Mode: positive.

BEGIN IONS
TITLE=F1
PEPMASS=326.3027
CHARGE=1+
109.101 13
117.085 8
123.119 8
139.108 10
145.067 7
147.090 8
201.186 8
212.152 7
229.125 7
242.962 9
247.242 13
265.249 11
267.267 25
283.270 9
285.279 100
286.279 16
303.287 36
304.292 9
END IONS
Ion formula C20H40NO2+; adduct and structure open. Elutes at 85 s.
Fragment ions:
  109.101 C8H13+
  201.186 C12H25O2+
  247.242 C18H31+ loss of C2H9NO2
  265.249 C18H33O+ loss of C2H7NO
  267.267 C18H35O+ loss of C2H5NO
  285.279 C18H37O2+ loss of C2H3N

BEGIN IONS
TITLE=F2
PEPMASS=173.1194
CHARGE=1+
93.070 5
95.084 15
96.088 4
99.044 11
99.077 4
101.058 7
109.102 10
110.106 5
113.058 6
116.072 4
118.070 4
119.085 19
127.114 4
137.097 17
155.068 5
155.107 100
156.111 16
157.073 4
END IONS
Ion C9H17O3+, likely [M+H]+ of C9H16O3; structure open. Elutes at 222 s.
Chance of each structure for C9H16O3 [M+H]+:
  4-oxononanoic acid, CCCCCC(=O)CCC(=O)O, p=20%
  6-(2-hydroxybutyl)oxan-2-one, CCC(O)CC1CCCC(=O)O1, p=6%
  not listed, p=74%
Fragment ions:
  93.070 C7H9+ loss of C2H8O3
  95.084 C7H11+ loss of C2H6O3
  99.044 C5H7O2+ loss of C4H10O
  101.058 C5H9O2+ loss of C4H8O
  109.102 C8H13+ loss of CH2O2 + H2O
  113.058 C6H9O2+ loss of C3H8O
  119.085 C9H11+ loss of 3 H2O
  137.097 C9H13O+ loss of 2 H2O
  155.107 C9H15O2+ loss of H2O

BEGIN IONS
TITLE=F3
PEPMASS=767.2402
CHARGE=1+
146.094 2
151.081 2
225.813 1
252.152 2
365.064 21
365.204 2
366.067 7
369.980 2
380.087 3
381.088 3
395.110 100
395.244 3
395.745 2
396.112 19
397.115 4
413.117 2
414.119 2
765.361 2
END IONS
Ion formula C40H40NaO14+; adduct and structure open. Class: Flavonoids. Elutes at 295 s.
Chance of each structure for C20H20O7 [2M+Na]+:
  Tangeritin, COc1ccc(-c2cc(=O)c3c(OC)c(OC)c(OC)c(OC)c3o2)cc1, p=30%
  5,6,7,8-tetramethoxy-2-(2-methoxyphenyl)chromen-4-one, COc1ccccc1-c1cc(=O)c2c(OC)c(OC)c(OC)c(OC)c2o1, p=4%
  not listed, p=66%

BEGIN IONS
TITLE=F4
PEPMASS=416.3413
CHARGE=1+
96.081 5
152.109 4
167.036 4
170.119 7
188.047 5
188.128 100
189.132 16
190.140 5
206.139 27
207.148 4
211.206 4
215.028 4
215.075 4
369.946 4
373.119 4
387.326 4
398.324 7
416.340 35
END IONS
Ion C23H46NO5+, likely [M+H]+ of C23H45NO5; structure open. Class: Fatty Acyls. Elutes at 419 s.
Chance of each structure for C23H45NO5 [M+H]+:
  CCCCCCCCCCCCCC(=O)OCCCNC(=O)C(O)C(C)(C)CO (in silico), p=14%
  not listed, p=86%
Fragment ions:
  96.081 C6H10N+
  188.128 C9H18NO3+
  206.139 C9H20NO4+
  211.206 C14H27O+
  398.324 C23H44NO4+ loss of H2O

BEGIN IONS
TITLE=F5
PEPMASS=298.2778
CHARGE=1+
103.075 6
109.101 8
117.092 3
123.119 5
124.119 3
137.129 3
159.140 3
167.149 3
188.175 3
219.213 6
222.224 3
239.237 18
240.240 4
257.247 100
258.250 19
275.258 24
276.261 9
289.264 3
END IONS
Ion formula C18H36NO2+; adduct and structure open. Elutes at 458 s.
Fragment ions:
  103.075 C5H11O2+
  109.101 C8H13+
  239.237 C16H31O+ loss of C2H5NO
  257.247 C16H33O2+ loss of C2H3N

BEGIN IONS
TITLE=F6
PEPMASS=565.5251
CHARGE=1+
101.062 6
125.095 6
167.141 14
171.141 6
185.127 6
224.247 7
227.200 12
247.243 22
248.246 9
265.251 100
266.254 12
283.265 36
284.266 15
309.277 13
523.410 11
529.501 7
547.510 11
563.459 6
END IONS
Ion formula C36H69O4+; adduct and structure open. Elutes at 465 s.
Fragment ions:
  125.095 C8H13O+
  167.141 C11H19O+
  227.200 C14H27O2+
  247.243 C18H31+
  265.251 C18H33O+
  283.265 C18H35O2+
  309.277 C20H37O2+
  547.510 C36H67O3+ loss of H2O

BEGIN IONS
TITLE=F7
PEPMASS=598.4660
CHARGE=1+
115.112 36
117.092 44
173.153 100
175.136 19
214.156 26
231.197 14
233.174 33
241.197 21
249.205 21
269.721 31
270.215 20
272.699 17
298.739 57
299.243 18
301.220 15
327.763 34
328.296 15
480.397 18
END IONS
Ion formula C34H64NO7+; adduct and structure open. Another ion of the same compound would help confirm this. Elutes at 535 s.
Fragment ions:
  115.112 C7H15O+
  173.153 C10H21O2+
  233.174 C12H25O4+
  249.205 C13H29O4+
  480.397 C29H54NO4+

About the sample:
Sample origin: Homo sapiens
Acquired on: maXis
Material: skin swab
Dataset: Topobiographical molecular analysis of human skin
